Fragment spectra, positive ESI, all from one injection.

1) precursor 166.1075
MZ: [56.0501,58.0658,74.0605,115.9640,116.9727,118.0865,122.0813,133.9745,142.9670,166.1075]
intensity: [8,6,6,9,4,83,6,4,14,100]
ann: ["C3H6N+","C3H8N+","C3H8NO+ (loss of C3H8O3)",null,null,"C5H12NO2+ (loss of CH4O2)","C4H12NO3+ (loss of C2H4O)",null,null,"precursor"]
Assignment: Composition C6H16NO4+; not identified further. Confidence 0.93. Observed at 7.4 min.
Chance of each structure for C6H15NO4 [M+H]+: 2-hydroxy-N,N-bis(2-hydroxyethyl)ethanamine oxide, [O-][N+](CCO)(CCO)CCO 0.48; other 0.52

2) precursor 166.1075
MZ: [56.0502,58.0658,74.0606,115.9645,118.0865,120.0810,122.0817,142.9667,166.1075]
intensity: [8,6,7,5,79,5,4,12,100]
ann: ["C3H6N+","C3H8N+","C3H8NO+ (loss of C3H8O3)",null,"C5H12NO2+ (loss of CH4O2)",null,"C4H12NO3+ (loss of C2H4O)",null,"precursor"]
Assignment: Composition C6H16NO4+; not identified further. Confidence 1.00. Observed at 6.1 min.
Chance of each structure for C6H15NO4 [M+H]+: 2-hydroxy-N,N-bis(2-hydroxyethyl)ethanamine oxide, [O-][N+](CCO)(CCO)CCO 0.45; other 0.55

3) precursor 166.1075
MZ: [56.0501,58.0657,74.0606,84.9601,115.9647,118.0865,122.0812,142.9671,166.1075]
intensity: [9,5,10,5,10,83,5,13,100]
ann: ["C3H6N+","C3H8N+","C3H8NO+ (loss of C3H8O3)",null,null,"C5H12NO2+ (loss of CH4O2)","C4H12NO3+ (loss of C2H4O)",null,"precursor"]
Assignment: Composition C6H16NO4+; not identified further. Confidence 0.93. Observed at 8.3 min.
Chance of each structure for C6H15NO4 [M+H]+: 2-hydroxy-N,N-bis(2-hydroxyethyl)ethanamine oxide, [O-][N+](CCO)(CCO)CCO 0.48; other 0.52

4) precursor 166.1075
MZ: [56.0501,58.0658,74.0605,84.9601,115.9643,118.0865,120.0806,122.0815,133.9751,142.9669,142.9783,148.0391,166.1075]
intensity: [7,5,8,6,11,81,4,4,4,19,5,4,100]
ann: ["C3H6N+","C3H8N+","C3H8NO+ (loss of C3H8O3)",null,null,"C5H12NO2+ (loss of CH4O2)",null,"C4H12NO3+ (loss of C2H4O)",null,null,null,null,"precursor"]
Assignment: Composition C6H16NO4+; not identified further. Confidence 0.93. Observed at 7.8 min.
Chance of each structure for C6H15NO4 [M+H]+: 2-hydroxy-N,N-bis(2-hydroxyethyl)ethanamine oxide, [O-][N+](CCO)(CCO)CCO 0.48; other 0.52

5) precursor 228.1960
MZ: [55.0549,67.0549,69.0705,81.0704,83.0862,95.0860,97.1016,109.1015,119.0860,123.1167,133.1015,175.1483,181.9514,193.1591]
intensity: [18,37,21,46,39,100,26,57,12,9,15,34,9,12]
ann: ["C4H7+","C5H7+","C5H9+","C6H9+","C6H11+","C7H11+","C7H13+","C8H13+","C9H11+","C9H15+","C10H13+ (loss of C3H13NO2)","C13H19+ (loss of 2 H2O + NH3)",null,"C13H21O+ (loss of H2O + NH3)"]
Assignment: Composition C13H26NO2+; not identified further. Confidence 1.00. Observed at 7.6 min.

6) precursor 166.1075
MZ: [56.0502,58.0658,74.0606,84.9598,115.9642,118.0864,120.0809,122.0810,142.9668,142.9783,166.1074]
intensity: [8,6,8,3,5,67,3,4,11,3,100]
ann: ["C3H6N+","C3H8N+","C3H8NO+ (loss of C3H8O3)",null,null,"C5H12NO2+ (loss of CH4O2)",null,"C4H12NO3+ (loss of C2H4O)",null,null,"precursor"]
Assignment: Composition C6H16NO4+; not identified further. Confidence 0.93. Observed at 6.8 min.
Chance of each structure for C6H15NO4 [M+H]+: 2-hydroxy-N,N-bis(2-hydroxyethyl)ethanamine oxide, [O-][N+](CCO)(CCO)CCO 0.48; other 0.52

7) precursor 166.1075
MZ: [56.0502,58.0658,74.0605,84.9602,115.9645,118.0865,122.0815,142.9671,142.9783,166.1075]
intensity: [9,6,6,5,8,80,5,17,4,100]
ann: ["C3H6N+","C3H8N+","C3H8NO+ (loss of C3H8O3)",null,null,"C5H12NO2+ (loss of CH4O2)","C4H12NO3+ (loss of C2H4O)",null,null,"precursor"]
Assignment: Composition C6H16NO4+; not identified further. Confidence 0.93. Observed at 6.9 min.
Chance of each structure for C6H15NO4 [M+H]+: 2-hydroxy-N,N-bis(2-hydroxyethyl)ethanamine oxide, [O-][N+](CCO)(CCO)CCO 0.48; other 0.52

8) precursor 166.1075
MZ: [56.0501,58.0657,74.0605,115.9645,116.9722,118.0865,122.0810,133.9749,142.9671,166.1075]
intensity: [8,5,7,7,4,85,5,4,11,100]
ann: ["C3H6N+","C3H8N+","C3H8NO+ (loss of C3H8O3)",null,null,"C5H12NO2+ (loss of CH4O2)","C4H12NO3+ (loss of C2H4O)",null,null,"precursor"]
Assignment: Composition C6H16NO4+; not identified further. Confidence 0.93. Observed at 8.2 min.
Chance of each structure for C6H15NO4 [M+H]+: 2-hydroxy-N,N-bis(2-hydroxyethyl)ethanamine oxide, [O-][N+](CCO)(CCO)CCO 0.48; other 0.52

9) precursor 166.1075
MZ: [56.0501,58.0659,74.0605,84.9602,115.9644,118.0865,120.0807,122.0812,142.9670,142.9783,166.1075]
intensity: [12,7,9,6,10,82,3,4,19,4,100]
ann: ["C3H6N+","C3H8N+","C3H8NO+ (loss of C3H8O3)",null,null,"C5H12NO2+ (loss of CH4O2)",null,"C4H12NO3+ (loss of C2H4O)",null,null,"precursor"]
Assignment: Composition C6H16NO4+; not identified further. Confidence 0.93. Observed at 7.5 min.
Chance of each structure for C6H15NO4 [M+H]+: 2-hydroxy-N,N-bis(2-hydroxyethyl)ethanamine oxide, [O-][N+](CCO)(CCO)CCO 0.48; other 0.52

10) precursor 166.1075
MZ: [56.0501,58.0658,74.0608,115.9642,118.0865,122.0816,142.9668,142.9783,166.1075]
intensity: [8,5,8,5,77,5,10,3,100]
ann: ["C3H6N+","C3H8N+","C3H8NO+ (loss of C3H8O3)",null,"C5H12NO2+ (loss of CH4O2)","C4H12NO3+ (loss of C2H4O)",null,null,"precursor"]
Assignment: Composition C6H16NO4+; not identified further. Confidence 1.00. Observed at 6.3 min.
Chance of each structure for C6H15NO4 [M+H]+: 2-hydroxy-N,N-bis(2-hydroxyethyl)ethanamine oxide, [O-][N+](CCO)(CCO)CCO 0.45; other 0.55

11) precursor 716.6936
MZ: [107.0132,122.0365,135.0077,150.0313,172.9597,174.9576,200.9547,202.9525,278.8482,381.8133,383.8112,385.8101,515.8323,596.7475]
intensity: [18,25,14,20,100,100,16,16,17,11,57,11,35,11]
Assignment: No confident match or formula. Observed at 6.7 min.

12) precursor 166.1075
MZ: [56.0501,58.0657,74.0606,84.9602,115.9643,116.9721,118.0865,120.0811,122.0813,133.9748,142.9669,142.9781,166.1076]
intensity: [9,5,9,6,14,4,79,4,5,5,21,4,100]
ann: ["C3H6N+","C3H8N+","C3H8NO+ (loss of C3H8O3)",null,null,null,"C5H12NO2+ (loss of CH4O2)",null,"C4H12NO3+ (loss of C2H4O)",null,null,null,"precursor"]
Assignment: Composition C6H16NO4+; not identified further. Confidence 0.93. Observed at 7.9 min.
Chance of each structure for C6H15NO4 [M+H]+: 2-hydroxy-N,N-bis(2-hydroxyethyl)ethanamine oxide, [O-][N+](CCO)(CCO)CCO 0.48; other 0.52

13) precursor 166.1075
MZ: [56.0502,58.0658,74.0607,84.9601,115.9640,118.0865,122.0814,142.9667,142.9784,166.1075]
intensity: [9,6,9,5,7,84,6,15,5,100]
ann: ["C3H6N+","C3H8N+","C3H8NO+ (loss of C3H8O3)",null,null,"C5H12NO2+ (loss of CH4O2)","C4H12NO3+ (loss of C2H4O)",null,null,"precursor"]
Assignment: Composition C6H16NO4+; not identified further. Confidence 0.93. Observed at 7.3 min.
Chance of each structure for C6H15NO4 [M+H]+: 2-hydroxy-N,N-bis(2-hydroxyethyl)ethanamine oxide, [O-][N+](CCO)(CCO)CCO 0.48; other 0.52

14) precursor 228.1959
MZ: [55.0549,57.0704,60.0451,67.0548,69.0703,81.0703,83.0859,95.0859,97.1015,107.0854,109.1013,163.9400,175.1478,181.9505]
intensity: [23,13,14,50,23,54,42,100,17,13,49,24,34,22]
ann: ["C4H7+","C4H9+","C2H6NO+","C5H7+","C5H9+","C6H9+","C6H11+","C7H11+","C7H13+","C8H11+","C8H13+",null,"C13H19+ (loss of 2 H2O + NH3)",null]
Assignment: Composition C13H26NO2+; not identified further. Confidence 1.00. Observed at 7.3 min.

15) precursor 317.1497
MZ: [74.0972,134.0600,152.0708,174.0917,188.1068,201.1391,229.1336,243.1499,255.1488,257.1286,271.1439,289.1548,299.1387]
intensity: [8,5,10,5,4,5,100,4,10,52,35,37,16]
ann: ["C4H12N+","C8H8NO+","C8H10NO2+","C11H12NO+","C12H14NO+","C13H17N2+","C14H17N2O+ (loss of C3H4O3)","C15H19N2O+ (loss of C2H2O3)","C16H19N2O+ (loss of CH2O3)","C15H17N2O2+ (loss of C2H4O2)","C16H19N2O2+ (loss of CH2O2)","C16H21N2O3+ (loss of CO)",null]
Assignment: Ion C17H21N2O4+, likely [M+H]+ of C17H20N2O4; structure open. Likely class: Tetrapyrroles and derivatives. Confidence 0.86. Observed at 6.7 min.
Chance of each structure for C17H20N2O4 [M+H]+: CCC1=C(C)C(=O)NC1=Cc1[nH]c(C=O)c(CCC(=O)O)c1C (in silico) 0.11; CCC1=C(C)C(=Cc2[nH]c(C=O)c(CCC(=O)O)c2C)NC1=O (in silico) 0.05; other 0.84

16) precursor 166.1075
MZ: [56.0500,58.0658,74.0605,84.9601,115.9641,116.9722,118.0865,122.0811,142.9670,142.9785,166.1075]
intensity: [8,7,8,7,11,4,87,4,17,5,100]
ann: ["C3H6N+","C3H8N+","C3H8NO+ (loss of C3H8O3)",null,null,null,"C5H12NO2+ (loss of CH4O2)","C4H12NO3+ (loss of C2H4O)",null,null,"precursor"]
Assignment: Composition C6H16NO4+; not identified further. Confidence 0.93. Observed at 7.7 min.
Chance of each structure for C6H15NO4 [M+H]+: 2-hydroxy-N,N-bis(2-hydroxyethyl)ethanamine oxide, [O-][N+](CCO)(CCO)CCO 0.48; other 0.52

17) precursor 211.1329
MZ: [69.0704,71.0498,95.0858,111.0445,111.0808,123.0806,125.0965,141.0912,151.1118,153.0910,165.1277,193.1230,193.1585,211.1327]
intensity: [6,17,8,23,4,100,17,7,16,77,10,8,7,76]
ann: ["C5H9+","C4H7O+","C7H11+","C6H7O2+","C7H11O+","C8H11O+ (loss of C4H8O2)","C8H13O+ (loss of C4H6O2)","C8H13O2+ (loss of C4H6O)","C10H15O+ (loss of C2H4O2)","C9H13O2+ (loss of C3H6O)","C11H17O+ (loss of CH2O2)","C12H17O2+ (loss of H2O)",null,"precursor"]
Assignment: Composition C12H19O3+; not identified further. Confidence 1.00. Observed at 6.3 min.

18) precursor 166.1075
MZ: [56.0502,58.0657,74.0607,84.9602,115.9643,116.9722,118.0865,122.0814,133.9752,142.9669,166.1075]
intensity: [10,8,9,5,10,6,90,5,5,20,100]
ann: ["C3H6N+","C3H8N+","C3H8NO+ (loss of C3H8O3)",null,null,null,"C5H12NO2+ (loss of CH4O2)","C4H12NO3+ (loss of C2H4O)",null,null,"precursor"]
Assignment: Composition C6H16NO4+; not identified further. Confidence 0.93. Observed at 8.4 min.
Chance of each structure for C6H15NO4 [M+H]+: 2-hydroxy-N,N-bis(2-hydroxyethyl)ethanamine oxide, [O-][N+](CCO)(CCO)CCO 0.48; other 0.52

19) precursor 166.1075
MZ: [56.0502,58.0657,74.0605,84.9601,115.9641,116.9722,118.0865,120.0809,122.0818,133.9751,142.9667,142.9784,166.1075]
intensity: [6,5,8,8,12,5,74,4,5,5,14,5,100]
ann: ["C3H6N+","C3H8N+","C3H8NO+ (loss of C3H8O3)",null,null,null,"C5H12NO2+ (loss of CH4O2)",null,"C4H12NO3+ (loss of C2H4O)",null,null,null,"precursor"]
Assignment: Composition C6H16NO4+; not identified further. Confidence 0.93. Observed at 8.0 min.
Chance of each structure for C6H15NO4 [M+H]+: 2-hydroxy-N,N-bis(2-hydroxyethyl)ethanamine oxide, [O-][N+](CCO)(CCO)CCO 0.48; other 0.52

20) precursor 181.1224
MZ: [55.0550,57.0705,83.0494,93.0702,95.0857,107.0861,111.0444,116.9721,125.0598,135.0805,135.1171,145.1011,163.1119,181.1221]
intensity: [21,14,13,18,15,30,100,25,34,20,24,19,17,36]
ann: ["C4H7+","C4H9+","C5H7O+ (loss of C6H10O)","C7H9+ (loss of C4H8O2)","C7H11+ (loss of C4H6O2)","C8H11+ (loss of C3H6O2)","C6H7O2+ (loss of C5H10)",null,"C7H9O2+ (loss of C4H8)","C9H11O+ (loss of C2H6O)","C10H15+ (loss of CH2O2)","C11H13+ (loss of 2 H2O)","C11H15O+ (loss of H2O)","precursor"]
Assignment: Ion C11H17O2+, likely [M+H]+ of C11H16O2; structure open. Confidence 0.85. Observed at 7.3 min.

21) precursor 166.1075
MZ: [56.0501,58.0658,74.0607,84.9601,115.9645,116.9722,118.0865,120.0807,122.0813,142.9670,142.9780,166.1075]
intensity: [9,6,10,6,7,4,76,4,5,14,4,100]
ann: ["C3H6N+","C3H8N+","C3H8NO+ (loss of C3H8O3)",null,null,null,"C5H12NO2+ (loss of CH4O2)",null,"C4H12NO3+ (loss of C2H4O)",null,null,"precursor"]
Assignment: Composition C6H16NO4+; not identified further. Confidence 0.93. Observed at 7.7 min.
Chance of each structure for C6H15NO4 [M+H]+: 2-hydroxy-N,N-bis(2-hydroxyethyl)ethanamine oxide, [O-][N+](CCO)(CCO)CCO 0.48; other 0.52

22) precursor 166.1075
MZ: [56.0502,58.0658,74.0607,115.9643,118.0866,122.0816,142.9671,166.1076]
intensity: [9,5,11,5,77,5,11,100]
ann: ["C3H6N+","C3H8N+","C3H8NO+ (loss of C3H8O3)",null,"C5H12NO2+ (loss of CH4O2)","C4H12NO3+ (loss of C2H4O)",null,"precursor"]
Assignment: Composition C6H16NO4+; not identified further. Confidence 1.00. Observed at 6.2 min.
Chance of each structure for C6H15NO4 [M+H]+: 2-hydroxy-N,N-bis(2-hydroxyethyl)ethanamine oxide, [O-][N+](CCO)(CCO)CCO 0.45; other 0.55

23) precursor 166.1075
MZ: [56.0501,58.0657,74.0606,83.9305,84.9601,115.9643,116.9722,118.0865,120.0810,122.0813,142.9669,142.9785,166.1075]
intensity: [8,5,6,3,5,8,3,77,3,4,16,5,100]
ann: ["C3H6N+","C3H8N+","C3H8NO+ (loss of C3H8O3)",null,null,null,null,"C5H12NO2+ (loss of CH4O2)",null,"C4H12NO3+ (loss of C2H4O)",null,null,"precursor"]
Assignment: Composition C6H16NO4+; not identified further. Confidence 0.93. Observed at 7.6 min.
Chance of each structure for C6H15NO4 [M+H]+: 2-hydroxy-N,N-bis(2-hydroxyethyl)ethanamine oxide, [O-][N+](CCO)(CCO)CCO 0.48; other 0.52

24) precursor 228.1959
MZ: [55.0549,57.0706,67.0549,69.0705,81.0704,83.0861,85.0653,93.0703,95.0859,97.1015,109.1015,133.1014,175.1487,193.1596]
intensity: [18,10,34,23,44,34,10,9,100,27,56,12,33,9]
ann: ["C4H7+","C4H9+","C5H7+","C5H9+","C6H9+","C6H11+","C5H9O+","C7H9+","C7H11+","C7H13+","C8H13+","C10H13+ (loss of C3H13NO2)","C13H19+ (loss of 2 H2O + NH3)","C13H21O+ (loss of H2O + NH3)"]
Assignment: Composition C13H26NO2+; not identified further. Confidence 0.99. Observed at 7.4 min.

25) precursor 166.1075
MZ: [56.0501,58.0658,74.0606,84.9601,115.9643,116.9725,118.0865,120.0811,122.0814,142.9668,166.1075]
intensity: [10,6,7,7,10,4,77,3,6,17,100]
ann: ["C3H6N+","C3H8N+","C3H8NO+ (loss of C3H8O3)",null,null,null,"C5H12NO2+ (loss of CH4O2)",null,"C4H12NO3+ (loss of C2H4O)",null,"precursor"]
Assignment: Composition C6H16NO4+; not identified further. Confidence 0.93. Observed at 8.5 min.
Chance of each structure for C6H15NO4 [M+H]+: 2-hydroxy-N,N-bis(2-hydroxyethyl)ethanamine oxide, [O-][N+](CCO)(CCO)CCO 0.48; other 0.52

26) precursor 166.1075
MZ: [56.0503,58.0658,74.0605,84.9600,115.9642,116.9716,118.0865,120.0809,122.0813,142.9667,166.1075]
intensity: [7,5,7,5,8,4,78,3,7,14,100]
ann: ["C3H6N+","C3H8N+","C3H8NO+ (loss of C3H8O3)",null,null,null,"C5H12NO2+ (loss of CH4O2)",null,"C4H12NO3+ (loss of C2H4O)",null,"precursor"]
Assignment: Composition C6H16NO4+; not identified further. Confidence 0.93. Observed at 7.1 min.
Chance of each structure for C6H15NO4 [M+H]+: 2-hydroxy-N,N-bis(2-hydroxyethyl)ethanamine oxide, [O-][N+](CCO)(CCO)CCO 0.48; other 0.52

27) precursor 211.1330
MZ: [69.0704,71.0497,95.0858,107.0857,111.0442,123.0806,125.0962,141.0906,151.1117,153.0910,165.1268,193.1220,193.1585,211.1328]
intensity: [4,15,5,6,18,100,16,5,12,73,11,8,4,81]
ann: ["C5H9+","C4H7O+","C7H11+","C8H11+","C6H7O2+","C8H11O+ (loss of C4H8O2)","C8H13O+ (loss of C4H6O2)","C8H13O2+ (loss of C4H6O)","C10H15O+ (loss of C2H4O2)","C9H13O2+ (loss of C3H6O)",null,"C12H17O2+ (loss of H2O)",null,"precursor"]
Assignment: Composition C12H19O3+; not identified further. Confidence 1.00. Observed at 6.2 min.

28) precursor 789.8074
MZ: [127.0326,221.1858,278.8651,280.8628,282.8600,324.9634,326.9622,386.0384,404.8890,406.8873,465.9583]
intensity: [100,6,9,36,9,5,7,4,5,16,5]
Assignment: Unassigned. Observed at 7.4 min.

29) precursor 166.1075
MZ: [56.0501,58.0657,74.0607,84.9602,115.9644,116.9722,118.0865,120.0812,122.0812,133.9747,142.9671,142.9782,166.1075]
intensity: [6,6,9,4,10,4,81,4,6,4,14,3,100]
ann: ["C3H6N+","C3H8N+","C3H8NO+ (loss of C3H8O3)",null,null,null,"C5H12NO2+ (loss of CH4O2)",null,"C4H12NO3+ (loss of C2H4O)",null,null,null,"precursor"]
Assignment: Composition C6H16NO4+; not identified further. Confidence 0.93. Observed at 8.1 min.
Chance of each structure for C6H15NO4 [M+H]+: 2-hydroxy-N,N-bis(2-hydroxyethyl)ethanamine oxide, [O-][N+](CCO)(CCO)CCO 0.48; other 0.52

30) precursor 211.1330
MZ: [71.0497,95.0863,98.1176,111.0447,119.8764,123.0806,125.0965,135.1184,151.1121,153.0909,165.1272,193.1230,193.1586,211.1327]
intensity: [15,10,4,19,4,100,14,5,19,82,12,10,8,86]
ann: ["C4H7O+","C7H11+",null,"C6H7O2+",null,"C8H11O+ (loss of C4H8O2)","C8H13O+ (loss of C4H6O2)",null,"C10H15O+ (loss of C2H4O2)","C9H13O2+ (loss of C3H6O)","C11H17O+ (loss of CH2O2)","C12H17O2+ (loss of H2O)",null,"precursor"]
Assignment: Ion C12H19O3+, likely [M+H]+ of C12H18O3; structure open. Confidence 0.81. Observed at 6.4 min.

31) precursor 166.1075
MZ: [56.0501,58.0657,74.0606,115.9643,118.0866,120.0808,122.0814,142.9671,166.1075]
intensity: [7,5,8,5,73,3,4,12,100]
ann: ["C3H6N+","C3H8N+","C3H8NO+ (loss of C3H8O3)",null,"C5H12NO2+ (loss of CH4O2)",null,"C4H12NO3+ (loss of C2H4O)",null,"precursor"]
Assignment: Composition C6H16NO4+; not identified further. Confidence 0.93. Observed at 6.5 min.
Chance of each structure for C6H15NO4 [M+H]+: 2-hydroxy-N,N-bis(2-hydroxyethyl)ethanamine oxide, [O-][N+](CCO)(CCO)CCO 0.48; other 0.52

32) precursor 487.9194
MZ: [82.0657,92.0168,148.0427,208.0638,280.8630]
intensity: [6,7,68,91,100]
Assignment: Unassigned. Observed at 7.0 min.

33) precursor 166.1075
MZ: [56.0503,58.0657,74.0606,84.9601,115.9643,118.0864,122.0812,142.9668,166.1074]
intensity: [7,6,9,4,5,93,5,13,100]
ann: ["C3H6N+","C3H8N+","C3H8NO+ (loss of C3H8O3)",null,null,"C5H12NO2+ (loss of CH4O2)","C4H12NO3+ (loss of C2H4O)",null,"precursor"]
Assignment: Composition C6H16NO4+; not identified further. Confidence 1.00. Observed at 6.0 min.
Chance of each structure for C6H15NO4 [M+H]+: 2-hydroxy-N,N-bis(2-hydroxyethyl)ethanamine oxide, [O-][N+](CCO)(CCO)CCO 0.45; other 0.55

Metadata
Source given for the study: environmental samples
Mass spectrometer: Q Exactive HF
Study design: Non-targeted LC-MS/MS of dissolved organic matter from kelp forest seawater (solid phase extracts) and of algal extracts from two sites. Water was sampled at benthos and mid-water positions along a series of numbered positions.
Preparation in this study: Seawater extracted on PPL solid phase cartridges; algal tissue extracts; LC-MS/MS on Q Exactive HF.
Material: algal tissue extract
Setting: kelp forest site 1
Project: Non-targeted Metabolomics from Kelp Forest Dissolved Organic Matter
